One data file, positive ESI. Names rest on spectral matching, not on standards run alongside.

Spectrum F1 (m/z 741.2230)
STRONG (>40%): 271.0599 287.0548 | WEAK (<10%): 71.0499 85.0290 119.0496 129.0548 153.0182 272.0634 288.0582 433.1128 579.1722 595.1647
Unknown. Collision energy 27.5.

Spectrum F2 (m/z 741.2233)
STRONG (>40%): 271.0599 [C15H11O5+] | MEDIUM (10-40%): 433.1128 [C21H21O10+] | WEAK (<10%): 85.0290 119.0495 153.0182 272.0634 434.1163
Composition C33H41O19+; not identified further. Class: Flavonoids. Confidence 1.00. Collision energy 27.5.
Candidates, with the chance of each: Pelargonidin 3-robinobioside-5-glucoside, CC1OC(OCC2OC(Oc3cc4c(OC5OC(CO)C(O)C(O)C5O)cc(O)cc4[o+]c3-c3ccc(O)cc3)C(O)C(O)C2O)C(O)C(O)C1O as [M]+ (0.15); CC1OC(OC2C(Oc3cc(O)c4c(=O)cc(-c5ccc(OC6OC(CO)C(O)C(O)C6O)cc5)oc4c3)OC(CO)C(O)C2O)C(O)C(O)C1O as [M+H]+ (0.06); CC1OC(OCC2OC(Oc3cc4c(O)cc(OC5OC(CO)C(O)C(O)C5O)cc4[o+]c3-c3ccc(O)cc3)C(O)C(O)C2O)C(O)C(O)C1O as [M]+ (0.03); not listed (0.76)

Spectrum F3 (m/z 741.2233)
STRONG (>40%): 271.0599 [C15H11O5+] | MEDIUM (10-40%): 433.1128 [C21H21O10+] | WEAK (<10%): 85.0290 119.0495 153.0182 272.0634 434.1163
Composition C33H41O19+; not identified further. Class: Flavonoids. Confidence 1.00. Collision energy 27.5.
Candidates, with the chance of each: Pelargonidin 3-robinobioside-5-glucoside, CC1OC(OCC2OC(Oc3cc4c(OC5OC(CO)C(O)C(O)C5O)cc(O)cc4[o+]c3-c3ccc(O)cc3)C(O)C(O)C2O)C(O)C(O)C1O as [M]+ (0.15); CC1OC(OC2C(Oc3cc(O)c4c(=O)cc(-c5ccc(OC6OC(CO)C(O)C(O)C6O)cc5)oc4c3)OC(CO)C(O)C2O)C(O)C(O)C1O as [M+H]+ (0.06); CC1OC(OCC2OC(Oc3cc4c(O)cc(OC5OC(CO)C(O)C(O)C5O)cc4[o+]c3-c3ccc(O)cc3)C(O)C(O)C2O)C(O)C(O)C1O as [M]+ (0.03); not listed (0.76)

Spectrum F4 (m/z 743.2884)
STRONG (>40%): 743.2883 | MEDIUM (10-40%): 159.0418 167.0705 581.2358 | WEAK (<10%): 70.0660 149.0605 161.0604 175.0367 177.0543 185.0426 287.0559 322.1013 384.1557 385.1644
No confident match or formula. Collision energy 27.5.

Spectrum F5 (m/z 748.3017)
STRONG (>40%): 149.0598 [C9H9O2+] 191.0703 [C11H11O3+] 209.0809 [C11H13O4+] | MEDIUM (10-40%): 85.0291 [C4H5O2+] 91.0548 [C7H7+] 93.0704 [C7H9+] 97.0289 [C5H5O2+] 103.0547 [C8H7+] 105.0703 [C8H9+] 121.0651 [C8H9O+] 133.0649 [C9H9O+] 161.0598 [C10H9O2+] 181.0860 [C10H13O3+] 193.0860 [C11H13O3+]
Likely formula C33H46O18 ([M+NH4]+, ion C33H50NO18+). Confidence 0.94. Collision energy 27.5.

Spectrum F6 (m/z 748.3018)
STRONG (>40%): 149.0598 [C9H9O2+] 193.0860 [C11H13O3+] 209.0809 [C11H13O4+] | MEDIUM (10-40%): 85.0291 [C4H5O2+] 91.0548 [C7H7+] 93.0704 [C7H9+] 103.0547 [C8H7+] 105.0703 [C8H9+] 121.0651 [C8H9O+] 133.0649 [C9H9O+] 161.0598 [C10H9O2+] 167.0704 [C9H11O3+] 181.0860 [C10H13O3+] 191.0703 [C11H11O3+]
Likely formula C33H46O18 ([M+NH4]+, ion C33H50NO18+). Confidence 0.94. Collision energy 27.5.

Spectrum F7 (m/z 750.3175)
STRONG (>40%): 107.0496 [C7H7O+] 163.0754 [C10H11O2+] 167.0704 [C9H11O3+] 193.0861 [C11H13O3+] 195.1017 [C11H15O3+] 211.0965 [C11H15O4+] 213.1121 [C11H17O4+] | MEDIUM (10-40%): 105.0703 [C8H9+] 133.0650 [C9H9O+] 135.0806 [C9H11O+] 137.0598 [C8H9O2+] 161.0598 [C10H9O2+] 179.0703 [C10H11O3+] 181.0860 [C10H13O3+]
Likely formula C33H48O18 ([M+NH4]+, ion C33H52NO18+). Confidence 0.98. Collision energy 27.5.

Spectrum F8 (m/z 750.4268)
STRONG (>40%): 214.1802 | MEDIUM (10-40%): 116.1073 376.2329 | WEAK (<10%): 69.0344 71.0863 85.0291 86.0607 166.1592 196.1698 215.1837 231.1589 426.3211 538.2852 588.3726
Unassigned. Collision energy 27.5.

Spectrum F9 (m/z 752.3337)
STRONG (>40%): 81.0342 [C5H5O+] 81.0706 [C6H9+] 85.0291 [C4H5O2+] 93.0705 [C7H9+] 95.0861 [C7H11+] 105.0703 [C8H9+] 107.0859 [C8H11+] 109.0289 [C6H5O2+] 109.1016 [C8H13+] 119.0858 [C9H11+] 127.0392 [C6H7O3+] 133.1013 [C10H13+] 147.1169 [C11H15+] 203.1796 [C15H23+]
Likely formula C33H50O18 ([M+NH4]+, ion C33H54NO18+). Confidence 0.96. Collision energy 27.5.

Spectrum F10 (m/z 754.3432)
STRONG (>40%): 137.0598 [C8H9O2+] | MEDIUM (10-40%): 151.0755 [C9H11O2+] 163.0753 [C10H11O2+] | WEAK (<10%): 91.0549 [C7H7+] 94.0418 103.0547 [C8H7+] 119.0495 [C8H7O+] 122.0365 131.0493 [C9H7O+] 161.0598 [C10H9O2+] 175.0755 [C11H11O2+] 283.0965 [C17H15O4+] 285.1112 297.1118
Likely formula C40H48O13 ([M+NH4]+, ion C40H52NO13+). Confidence 0.99. Collision energy 27.5.

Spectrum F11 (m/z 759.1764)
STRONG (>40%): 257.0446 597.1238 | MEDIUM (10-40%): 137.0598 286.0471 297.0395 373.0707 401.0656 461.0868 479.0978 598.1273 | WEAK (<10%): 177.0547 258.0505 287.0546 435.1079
No annotation. Collision energy 27.5.

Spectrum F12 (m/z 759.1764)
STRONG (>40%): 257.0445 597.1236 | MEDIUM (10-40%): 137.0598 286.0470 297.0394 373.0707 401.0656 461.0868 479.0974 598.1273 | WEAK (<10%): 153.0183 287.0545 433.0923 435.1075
Unassigned. Collision energy 27.5.

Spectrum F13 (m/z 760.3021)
STRONG (>40%): 167.0705 [C9H11O3+] 173.0599 [C11H9O2+] 205.0861 [C12H13O3+] 217.0861 [C13H13O3+] 265.1074 [C14H17O5+] | MEDIUM (10-40%): 117.0703 [C9H9+] 145.0649 [C10H9O+] 190.0625 [C11H10O3+•] 235.0965 [C13H15O4+] 401.1599 [C22H25O7+] | WEAK (<10%): 81.0342 [C5H5O+] 85.0291 [C4H5O2+] 107.0496 [C7H7O+] 383.1486 [C22H23O6+]
[M+NH4]+, C34H46O18, COc1cc(C2OCC3C(c4cc(OC)c(OC5OC(CO)C(O)C(O)C5O)c(OC)c4)OCC23)cc(OC)c1OC1OC(CO)C(O)C(O)C1O, Eleutheroside E [level 2] Stereochemistry is not determined. Compound class: Lignan glycosides. Collision energy 27.5.

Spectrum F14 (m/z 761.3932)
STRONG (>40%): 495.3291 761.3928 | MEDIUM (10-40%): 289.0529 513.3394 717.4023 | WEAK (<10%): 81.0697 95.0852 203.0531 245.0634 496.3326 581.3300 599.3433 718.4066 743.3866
Unassigned. Collision energy 27.5.

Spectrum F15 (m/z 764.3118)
STRONG (>40%): 137.0598 [C8H9O2+] 151.0391 [C8H7O3+] 191.0704 [C11H11O3+] 387.1438 [C21H23O7+] | MEDIUM (10-40%): 103.0548 [C8H7+] 131.0493 [C9H7O+] 163.0754 [C10H11O2+] 167.0705 [C9H11O3+] 181.0497 [C9H9O4+] 263.0916 [C14H15O5+] 272.1858 [C14H26NO4+] 355.1177 [C20H19O6+] | WEAK (<10%): 369.1330 [C21H21O6+] 434.2381
Likely formula C37H46O16 ([M+NH4]+, ion C37H50NO16+). Class: Lignan glycosides. Confidence 0.95. Collision energy 27.5.

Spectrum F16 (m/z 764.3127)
STRONG (>40%): 153.0547 [C8H9O3+] 325.1071 [C19H17O5+] 339.1229 [C20H19O5+] 357.1331 [C20H21O6+] | MEDIUM (10-40%): 65.0394 [C5H5+] 110.0367 [C6H6O2+•] 111.0445 [C6H7O2+] 121.0287 [C7H5O2+] 125.0600 [C7H9O2+] 137.0598 [C8H9O2+] 167.0706 [C9H11O3+] 251.1068 [C17H15O2+] 307.0967 [C19H15O4+] 341.1389 [C20H21O5+]
Likely formula C37H46O16 ([M+NH4]+, ion C37H50NO16+). Confidence 0.93. Collision energy 27.5.

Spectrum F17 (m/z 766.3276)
STRONG (>40%): 359.1488 [C20H23O6+] | MEDIUM (10-40%): 137.0598 [C8H9O2+] 153.0547 [C8H9O3+] 253.0863 [C16H13O3+] 327.1226 [C19H19O5+] 329.1387 [C19H21O5+] 371.1490 [C21H23O6+] 389.1594 [C21H25O7+] | WEAK (<10%): 125.0600 [C7H9O2+] 189.0911 [C12H13O2+] 219.1019 [C13H15O3+] 299.1276 [C18H19O4+] 313.1070 [C18H17O5+] 360.1528
Likely formula C37H48O16 ([M+NH4]+, ion C37H52NO16+). Class: 2-arylbenzofuran flavonoids. Confidence 0.96. Collision energy 27.5.

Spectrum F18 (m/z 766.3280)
STRONG (>40%): 137.0598 [C8H9O2+] 167.0704 [C9H11O3+] 219.1015 [C13H15O3+] 359.1489 [C20H23O6+] 371.1489 [C21H23O6+] | MEDIUM (10-40%): 129.0703 [C10H9+] 131.0495 [C9H7O+] 151.0753 [C9H11O2+] 161.0601 [C10H9O2+] 177.0546 [C10H9O3+] 181.0495 [C9H9O4+] 189.0910 [C12H13O2+] 329.1384 [C19H21O5+] 389.1600 [C21H25O7+]
Likely formula C37H48O16 ([M+NH4]+, ion C37H52NO16+). Confidence 0.94. Collision energy 27.5.

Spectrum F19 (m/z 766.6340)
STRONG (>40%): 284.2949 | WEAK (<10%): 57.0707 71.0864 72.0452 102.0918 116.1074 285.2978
Not annotated. Collision energy 27.5.

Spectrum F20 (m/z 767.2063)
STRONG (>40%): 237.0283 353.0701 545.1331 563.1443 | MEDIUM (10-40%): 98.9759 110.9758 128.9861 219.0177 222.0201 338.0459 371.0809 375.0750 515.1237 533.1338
Not annotated. Collision energy 27.5.

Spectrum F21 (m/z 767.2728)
STRONG (>40%): 395.1312 [C17H24NaO9+] | WEAK (<10%): 185.0426 232.0702 233.0786 [C11H14NaO4+] 396.1357
Composition C34H48NaO18+; not identified further. Class: Organooxygen compounds. Confidence 0.98. Collision energy 27.5.

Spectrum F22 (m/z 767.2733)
STRONG (>40%): 395.1312 [C17H24NaO9+] | MEDIUM (10-40%): 232.0706 [C11H13NaO4+•] | WEAK (<10%): 185.0424 233.0782 [C11H14NaO4+] 396.1346 767.2706 [precursor]
Composition C34H48NaO18+; not identified further. Class: Organooxygen compounds. Confidence 0.98. Collision energy 27.5.

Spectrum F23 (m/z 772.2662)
STRONG (>40%): 175.0391 [C10H7O3+] 207.0653 [C11H11O4+] | MEDIUM (10-40%): 91.0548 [C7H7+] 119.0495 [C8H7O+] 147.0442 [C9H7O2+] | WEAK (<10%): 70.0660 132.0210 157.0397 176.0428 179.0701 [C10H11O3+] 192.0420 208.0688 225.0759 369.1180
Neutral formula C34H42O19 ([M+NH4]+); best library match 3',6-Disinapoylsucrose, SMILES COc1cc(C=CC(=O)OCC2OC(OC3(CO)OC(CO)C(O)C3OC(=O)C=Cc3cc(OC)c(O)c(OC)c3)C(O)C(O)C2O)cc(OC)c1O. Regioisomers cannot be ruled out by MS2. Class: Phenylpropanoids and polyketides / Cinnamic acids and derivatives. Collision energy 27.5.

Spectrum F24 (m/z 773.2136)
STRONG (>40%): 287.0548 [C15H11O6+] | MEDIUM (10-40%): 449.1077 [C21H21O11+] | WEAK (<10%): 135.0441 153.0182 288.0583 450.1108
Composition C33H41O21+; not identified further. Class: Flavonoids. Confidence 1.00. Collision energy 27.5.

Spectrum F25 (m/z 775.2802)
STRONG (>40%): 167.0704 [C9H11O3+] 181.0496 [C9H9O4+] 385.1281 [C21H21O7+] | MEDIUM (10-40%): 145.0649 [C10H9O+] 173.0599 [C11H9O2+] 417.1546 [C22H25O8+] 613.2284 [C32H37O12+] 775.2800 [precursor] | WEAK (<10%): 115.0545 [C9H7+] 117.0702 [C9H9+] 123.0443 [C7H7O2+] 137.0597 [C8H9O2+] 235.0963 [C13H15O4+] 357.1329
Composition C38H47O17+; not identified further. Class: Lignan glycosides. Confidence 0.97. Collision energy 27.5.

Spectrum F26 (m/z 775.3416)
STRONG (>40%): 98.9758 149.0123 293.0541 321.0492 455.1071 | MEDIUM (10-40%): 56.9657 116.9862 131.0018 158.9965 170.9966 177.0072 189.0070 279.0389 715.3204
No annotation. Collision energy 27.5.

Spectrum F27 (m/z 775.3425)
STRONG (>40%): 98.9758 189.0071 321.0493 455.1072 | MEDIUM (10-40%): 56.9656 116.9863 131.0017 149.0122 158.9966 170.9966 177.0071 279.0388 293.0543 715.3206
No annotation. Collision energy 27.5.

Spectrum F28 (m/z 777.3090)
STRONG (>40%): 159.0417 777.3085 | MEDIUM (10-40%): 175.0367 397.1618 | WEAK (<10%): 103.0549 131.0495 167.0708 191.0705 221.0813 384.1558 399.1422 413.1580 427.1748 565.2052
Not annotated. Collision energy 27.5.

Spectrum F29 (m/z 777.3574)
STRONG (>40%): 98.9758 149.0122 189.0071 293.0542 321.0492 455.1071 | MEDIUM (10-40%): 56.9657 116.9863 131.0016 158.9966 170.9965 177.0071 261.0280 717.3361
Unknown. Collision energy 27.5.

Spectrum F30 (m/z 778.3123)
STRONG (>40%): 149.0598 [C9H9O2+] 193.0861 [C11H13O3+] 209.0809 [C11H13O4+] | MEDIUM (10-40%): 85.0291 [C4H5O2+] 91.0548 [C7H7+] 93.0705 [C7H9+] 103.0547 [C8H7+] 105.0703 [C8H9+] 121.0651 [C8H9O+] 133.0649 [C9H9O+] 161.0598 [C10H9O2+] 181.0860 [C10H13O3+] 191.0703 [C11H11O3+] | WEAK (<10%): 177.0548 [C10H9O3+]
Likely formula C34H48O19 ([M+NH4]+, ion C34H52NO19+). Confidence 0.92. Collision energy 27.5.

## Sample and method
Species named by the depositors: Platycodon grandiflorus
Mass spectrometer: Q Exactive
Project: Reference metabolome of Platycodon grandiflorus, several tissues, redundant spectra removed
